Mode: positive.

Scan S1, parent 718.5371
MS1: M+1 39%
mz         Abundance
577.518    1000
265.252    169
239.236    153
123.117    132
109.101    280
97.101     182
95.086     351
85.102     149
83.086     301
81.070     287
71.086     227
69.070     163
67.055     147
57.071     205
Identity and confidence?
Fragments are those of a phosphatidylethanolamine. Mass fits PE 34:1, C39H76NO8P, as [M+H]+. Sum composition; the individual chains are not resolved. RT 766 s. Energy setting: 30.
Peaks:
  m/z 57.071 C4H9+
  m/z 67.055 C5H7+
  m/z 69.070 C5H9+
  m/z 71.086 C5H11+
  m/z 81.070 C6H9+
  m/z 83.086 C6H11+
  m/z 85.102 C6H13+
  m/z 95.086 C7H11+
  m/z 97.101 C7H13+
  m/z 109.101 C8H13+
  m/z 123.117 C9H15+

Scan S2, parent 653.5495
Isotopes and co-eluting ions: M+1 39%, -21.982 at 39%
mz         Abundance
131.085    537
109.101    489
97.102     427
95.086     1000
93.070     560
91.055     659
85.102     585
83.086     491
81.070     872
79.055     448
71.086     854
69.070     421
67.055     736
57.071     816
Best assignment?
Composition C43H73O4+; not identified further. Likely class: Glycerolipids. RT 785 s. Energy setting: 30.
Peaks:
  m/z 57.071 C4H9+
  m/z 67.055 C5H7+
  m/z 69.070 C5H9+
  m/z 71.086 C5H11+
  m/z 79.055 C6H7+
  m/z 81.070 C6H9+
  m/z 83.086 C6H11+
  m/z 85.102 C6H13+
  m/z 91.055 C7H7+
  m/z 93.070 C7H9+
  m/z 95.086 C7H11+
  m/z 97.102 C7H13+
  m/z 109.101 C8H13+
  m/z 131.085 C10H11+

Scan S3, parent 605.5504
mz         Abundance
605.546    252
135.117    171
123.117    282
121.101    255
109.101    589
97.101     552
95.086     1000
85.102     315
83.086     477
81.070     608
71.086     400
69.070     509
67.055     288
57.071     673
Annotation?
Ion C39H73O4+, likely [M+H-H2O]+ of C39H74O5; structure open. Likely class: Glycerolipids. RT 763 s. Energy setting: 30.
Peaks:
  m/z 57.071 C4H9+
  m/z 67.055 C5H7+
  m/z 69.070 C5H9+
  m/z 71.086 C5H11+
  m/z 81.070 C6H9+
  m/z 83.086 C6H11+
  m/z 85.102 C6H13+
  m/z 95.086 C7H11+
  m/z 97.101 C7H13+
  m/z 109.101 C8H13+
  m/z 121.101 C9H13+
  m/z 123.117 C9H15+
  m/z 135.117 C10H15+
  m/z 605.546 C39H73O4+ (precursor)

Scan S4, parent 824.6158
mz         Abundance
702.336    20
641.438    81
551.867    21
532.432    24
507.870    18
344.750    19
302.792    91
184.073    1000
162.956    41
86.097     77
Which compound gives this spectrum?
Composition C47H87NO8P+; not identified further. RT 758 s. Energy setting: 30.
Peaks:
  m/z 86.097 C5H12N+
  m/z 184.073 C5H15NO4P+

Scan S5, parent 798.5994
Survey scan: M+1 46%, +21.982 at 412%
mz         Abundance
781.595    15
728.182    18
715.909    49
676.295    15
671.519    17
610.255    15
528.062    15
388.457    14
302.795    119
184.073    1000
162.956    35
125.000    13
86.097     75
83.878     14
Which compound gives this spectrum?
Level 4: C45H85NO8P+. RT 768 s. Energy setting: 30.
Peaks:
  m/z 86.097 C5H12N+
  m/z 184.073 C5H15NO4P+

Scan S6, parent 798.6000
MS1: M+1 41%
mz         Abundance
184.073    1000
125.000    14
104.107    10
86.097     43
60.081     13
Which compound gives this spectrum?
Composition C45H85NO8P+; not identified further. Likely class: Glycerophospholipids. RT 748 s. Energy setting: 30.
Peaks:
  m/z 86.097 C5H12N+
  m/z 184.073 C5H15NO4P+

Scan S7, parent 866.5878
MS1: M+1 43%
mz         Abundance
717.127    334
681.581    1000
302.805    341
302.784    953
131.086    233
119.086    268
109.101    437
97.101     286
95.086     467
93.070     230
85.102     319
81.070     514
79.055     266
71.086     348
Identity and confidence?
PS 42:5, C48H84NO10P, [M+H]+; phosphatidylserine by its class-specific fragments. Sum composition; the individual chains are not resolved. RT 778 s. Energy setting: 30.
Peaks:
  m/z 71.086 C5H11+
  m/z 79.055 C6H7+
  m/z 81.070 C6H9+
  m/z 85.102 C6H13+
  m/z 93.070 C7H9+
  m/z 95.086 C7H11+
  m/z 97.101 C7H13+
  m/z 109.101 C8H13+
  m/z 119.086 C9H11+
  m/z 131.086 C10H11+

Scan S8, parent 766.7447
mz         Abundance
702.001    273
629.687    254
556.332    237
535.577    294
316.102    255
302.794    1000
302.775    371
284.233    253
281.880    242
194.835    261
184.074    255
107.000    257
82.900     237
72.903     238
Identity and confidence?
No annotation. RT 759 s. Energy setting: 30.

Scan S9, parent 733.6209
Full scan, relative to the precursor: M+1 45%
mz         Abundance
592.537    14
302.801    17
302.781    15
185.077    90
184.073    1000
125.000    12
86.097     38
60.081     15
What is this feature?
Lipid: SM 36:0;O2 (C41H85N2O6P, [M+H]+). RT 783 s. Energy setting: 30.
Peaks:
  m/z 184.073 C5H15NO4P+

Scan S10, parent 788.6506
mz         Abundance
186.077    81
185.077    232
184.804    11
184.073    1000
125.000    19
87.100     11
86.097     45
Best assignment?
Ion C45H91NO7P+, likely [M+H]+ of C45H90NO7P; structure open. Likely class: Glycerophospholipids. RT 759 s. Energy setting: 30.
Peaks:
  m/z 86.097 C5H12N+
  m/z 184.073 C5H15NO4P+

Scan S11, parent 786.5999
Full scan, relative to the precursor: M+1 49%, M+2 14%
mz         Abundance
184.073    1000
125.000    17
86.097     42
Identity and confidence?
Composition C44H85NO8P+; not identified further. Likely class: Glycerophospholipids. RT 763 s. Energy setting: 30.
Peaks:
  m/z 86.097 C5H12N+
  m/z 184.073 C5H15NO4P+

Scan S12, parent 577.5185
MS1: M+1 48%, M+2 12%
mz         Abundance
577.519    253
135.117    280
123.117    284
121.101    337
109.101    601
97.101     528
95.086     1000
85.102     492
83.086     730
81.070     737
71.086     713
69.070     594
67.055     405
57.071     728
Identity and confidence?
Composition C37H69O4+; not identified further. Likely class: Glycerolipids. RT 770 s. Energy setting: 30.
Peaks:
  m/z 57.071 C4H9+
  m/z 67.055 C5H7+
  m/z 69.070 C5H9+
  m/z 71.086 C5H11+
  m/z 81.070 C6H9+
  m/z 83.086 C6H11+
  m/z 85.102 C6H13+
  m/z 95.086 C7H11+
  m/z 97.101 C7H13+
  m/z 109.101 C8H13+
  m/z 121.101 C9H13+
  m/z 123.117 C9H15+
  m/z 135.117 C10H15+
  m/z 577.519 C37H69O4+ (precursor)

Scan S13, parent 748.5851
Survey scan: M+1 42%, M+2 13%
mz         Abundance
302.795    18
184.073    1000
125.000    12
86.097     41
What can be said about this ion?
Ion C41H83NO8P+, likely [M+H]+ of C41H82NO8P; structure open. Likely class: Glycerophospholipids. RT 780 s. Energy setting: 30.
Peaks:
  m/z 86.097 C5H12N+
  m/z 184.073 C5H15NO4P+

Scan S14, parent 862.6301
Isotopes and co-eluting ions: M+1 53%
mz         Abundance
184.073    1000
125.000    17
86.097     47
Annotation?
Ion C50H89NO8P+, likely [M+H]+ of C50H88NO8P; structure open. Likely class: Glycerophospholipids. RT 753 s. Energy setting: 30.
Peaks:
  m/z 86.097 C5H12N+
  m/z 184.073 C5H15NO4P+

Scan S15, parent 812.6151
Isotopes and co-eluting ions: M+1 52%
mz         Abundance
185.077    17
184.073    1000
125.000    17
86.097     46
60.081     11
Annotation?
phosphatidylcholine; PC 38:3; C46H86NO8P; [M+H]+. RT 796 s. Energy setting: 30.
Peaks:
  m/z 86.097 C5H12N+
  m/z 184.073 C5H15NO4P+

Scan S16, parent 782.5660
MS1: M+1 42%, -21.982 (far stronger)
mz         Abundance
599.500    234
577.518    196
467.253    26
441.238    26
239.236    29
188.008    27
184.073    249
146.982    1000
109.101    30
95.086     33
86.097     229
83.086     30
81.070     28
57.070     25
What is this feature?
Lipid PC 34:1 (C42H82NO8P, [M+Na]+); chains and positions are not fixed. RT 754 s. Energy setting: 30.
Peaks:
  m/z 86.097 C5H12N+
  m/z 146.982 C2H5NaO4P+
  m/z 577.518 C35H70NaO4+

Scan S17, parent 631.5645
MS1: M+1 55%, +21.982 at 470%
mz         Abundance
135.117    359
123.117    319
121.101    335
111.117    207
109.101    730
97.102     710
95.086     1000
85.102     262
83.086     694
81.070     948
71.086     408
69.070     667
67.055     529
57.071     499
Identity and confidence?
Tentative composition C41H75O4+. RT 779 s. Energy setting: 30.
Peaks:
  m/z 57.071 C4H9+
  m/z 67.055 C5H7+
  m/z 69.070 C5H9+
  m/z 71.086 C5H11+
  m/z 81.070 C6H9+
  m/z 83.086 C6H11+
  m/z 85.102 C6H13+
  m/z 95.086 C7H11+
  m/z 97.102 C7H13+
  m/z 109.101 C8H13+
  m/z 111.117 C8H15+
  m/z 121.101 C9H13+
  m/z 123.117 C9H15+
  m/z 135.117 C10H15+

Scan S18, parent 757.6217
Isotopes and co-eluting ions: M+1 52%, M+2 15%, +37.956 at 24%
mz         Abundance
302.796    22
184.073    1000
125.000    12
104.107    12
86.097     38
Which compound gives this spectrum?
sphingomyelin; SM 38:2;O2; C43H85N2O6P; [M+H]+. Sum composition; the individual chains are not resolved. RT 772 s. Energy setting: 30.
Peaks:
  m/z 184.073 C5H15NO4P+

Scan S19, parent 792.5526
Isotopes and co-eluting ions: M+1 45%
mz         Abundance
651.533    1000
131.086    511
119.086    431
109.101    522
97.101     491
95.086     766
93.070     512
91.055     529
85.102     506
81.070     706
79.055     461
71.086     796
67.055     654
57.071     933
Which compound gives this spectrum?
phosphatidylethanolamine; PE 40:6; C45H78NO8P; [M+H]+. RT 761 s. Energy setting: 30.
Peaks:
  m/z 57.071 C4H9+
  m/z 67.055 C5H7+
  m/z 71.086 C5H11+
  m/z 79.055 C6H7+
  m/z 81.070 C6H9+
  m/z 85.102 C6H13+
  m/z 91.055 C7H7+
  m/z 93.070 C7H9+
  m/z 95.086 C7H11+
  m/z 97.101 C7H13+
  m/z 109.101 C8H13+
  m/z 119.086 C9H11+
  m/z 131.086 C10H11+

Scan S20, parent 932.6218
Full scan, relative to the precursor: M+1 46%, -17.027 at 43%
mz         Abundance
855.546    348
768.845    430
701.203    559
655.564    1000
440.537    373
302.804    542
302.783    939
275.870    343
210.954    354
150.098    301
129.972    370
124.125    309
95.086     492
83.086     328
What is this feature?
Lipid: PI 40:4 (C49H87O13P, [M+NH4]+). RT 747 s. Energy setting: 30.
Peaks:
  m/z 83.086 C6H11+
  m/z 95.086 C7H11+

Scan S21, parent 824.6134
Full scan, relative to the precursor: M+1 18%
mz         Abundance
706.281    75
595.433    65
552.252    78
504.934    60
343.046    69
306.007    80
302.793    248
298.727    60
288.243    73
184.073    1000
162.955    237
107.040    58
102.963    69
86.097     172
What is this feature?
Precursor ion composition C47H87NO8P+; no structure assigned. RT 794 s. Energy setting: 30.
Peaks:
  m/z 86.097 C5H12N+
  m/z 184.073 C5H15NO4P+
  m/z 595.433 C31H64O8P+

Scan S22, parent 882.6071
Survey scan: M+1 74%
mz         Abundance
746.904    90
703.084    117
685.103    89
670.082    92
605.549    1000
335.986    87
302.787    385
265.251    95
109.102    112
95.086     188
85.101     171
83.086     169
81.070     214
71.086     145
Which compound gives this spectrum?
PI 36:1, C45H85O13P, [M+NH4]+; phosphatidylinositol by its class-specific fragments. Sum composition; the individual chains are not resolved. RT 765 s. Energy setting: 30.
Peaks:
  m/z 71.086 C5H11+
  m/z 81.070 C6H9+
  m/z 83.086 C6H11+
  m/z 85.101 C6H13+
  m/z 95.086 C7H11+
  m/z 109.102 C8H13+

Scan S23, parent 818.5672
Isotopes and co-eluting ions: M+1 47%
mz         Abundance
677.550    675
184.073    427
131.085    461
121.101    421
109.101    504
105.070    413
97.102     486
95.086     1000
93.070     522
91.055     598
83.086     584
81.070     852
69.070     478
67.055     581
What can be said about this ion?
Composition C47H81NO8P+; not identified further. Likely class: Glycerophospholipids. RT 760 s. Energy setting: 30.
Peaks:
  m/z 67.055 C5H7+
  m/z 69.070 C5H9+
  m/z 81.070 C6H9+
  m/z 83.086 C6H11+
  m/z 91.055 C7H7+
  m/z 93.070 C7H9+
  m/z 95.086 C7H11+
  m/z 97.102 C7H13+
  m/z 105.070 C8H9+
  m/z 109.101 C8H13+
  m/z 121.101 C9H13+
  m/z 131.085 C10H11+
  m/z 184.073 C5H15NO4P+

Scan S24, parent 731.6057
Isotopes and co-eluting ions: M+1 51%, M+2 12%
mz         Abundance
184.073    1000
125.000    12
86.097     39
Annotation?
Composition C41H84N2O6P+; not identified further. Likely class: Sphingolipids. RT 750 s. Energy setting: 30.
Peaks:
  m/z 184.073 C5H15NO4P+

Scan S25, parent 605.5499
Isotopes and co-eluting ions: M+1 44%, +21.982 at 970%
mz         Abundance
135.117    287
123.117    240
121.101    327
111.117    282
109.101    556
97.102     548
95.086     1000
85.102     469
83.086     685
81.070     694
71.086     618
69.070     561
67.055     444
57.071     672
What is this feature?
Ion C39H73O4+, likely [M+H-H2O]+ of C39H74O5; structure open. Likely class: Glycerolipids. RT 784 s. Energy setting: 30.
Peaks:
  m/z 57.071 C4H9+
  m/z 67.055 C5H7+
  m/z 69.070 C5H9+
  m/z 71.086 C5H11+
  m/z 81.070 C6H9+
  m/z 83.086 C6H11+
  m/z 85.102 C6H13+
  m/z 95.086 C7H11+
  m/z 97.102 C7H13+
  m/z 109.101 C8H13+
  m/z 111.117 C8H15+
  m/z 121.101 C9H13+
  m/z 123.117 C9H15+
  m/z 135.117 C10H15+

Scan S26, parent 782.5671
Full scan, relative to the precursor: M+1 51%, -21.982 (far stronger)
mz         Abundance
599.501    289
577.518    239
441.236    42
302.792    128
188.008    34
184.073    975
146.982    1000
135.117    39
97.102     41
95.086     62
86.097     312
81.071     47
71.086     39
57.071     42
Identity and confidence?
Composition C42H82NNaO8P+; not identified further. Likely class: Glycerophospholipids. RT 795 s. Energy setting: 30.
Peaks:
  m/z 57.071 C4H9+
  m/z 81.071 C6H9+
  m/z 86.097 C5H12N+
  m/z 95.086 C7H11+
  m/z 97.102 C7H13+
  m/z 146.982 C2H5NaO4P+
  m/z 577.518 C35H70NaO4+
  m/z 599.501 C37H68NaO4+

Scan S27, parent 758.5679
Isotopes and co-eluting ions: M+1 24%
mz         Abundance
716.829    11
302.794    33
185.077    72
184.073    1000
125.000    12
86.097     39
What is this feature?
Level 3: PC 34:2 | C42H80NO8P | [M+H]+. RT 769 s. Energy setting: 30.
Peaks:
  m/z 184.073 C5H15NO4P+

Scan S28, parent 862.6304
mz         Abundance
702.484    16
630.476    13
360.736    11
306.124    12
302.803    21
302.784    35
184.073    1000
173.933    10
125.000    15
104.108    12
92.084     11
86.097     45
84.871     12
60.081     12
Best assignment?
[M+H]+ of PC 42:6, C50H88NO8P (rule-based lipid annotation). RT 785 s. Energy setting: 30.
Peaks:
  m/z 86.097 C5H12N+
  m/z 184.073 C5H15NO4P+

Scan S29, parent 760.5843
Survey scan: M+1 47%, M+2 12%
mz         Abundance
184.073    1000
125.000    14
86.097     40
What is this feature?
Ion C42H83NO8P+, likely [M+H]+ of C42H82NO8P; structure open. Likely class: Glycerophospholipids. RT 758 s. Energy setting: 30.
Peaks:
  m/z 184.073 C5H15NO4P+

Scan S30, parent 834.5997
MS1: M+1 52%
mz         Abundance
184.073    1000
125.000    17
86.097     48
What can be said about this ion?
Ion C48H85NO8P+, likely [M+H]+ of C48H84NO8P; structure open. Likely class: Glycerophospholipids. RT 750 s. Energy setting: 30.
Peaks:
  m/z 86.097 C5H12N+
  m/z 184.073 C5H15NO4P+

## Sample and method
MS platform: Thermo Q Exactive HF-X Orbitrap
Method: data-dependent MS2, positive mode
Run type: pooled QC
Sample: material: Hep3B Cells; chromatography: Reversed phase; Thermo Accucore C30 (150 x 2.1mm,2.6um)
Study: Hep3B PNPLA3 wild type and PNPLA3(I148M) lipidomics
Accession: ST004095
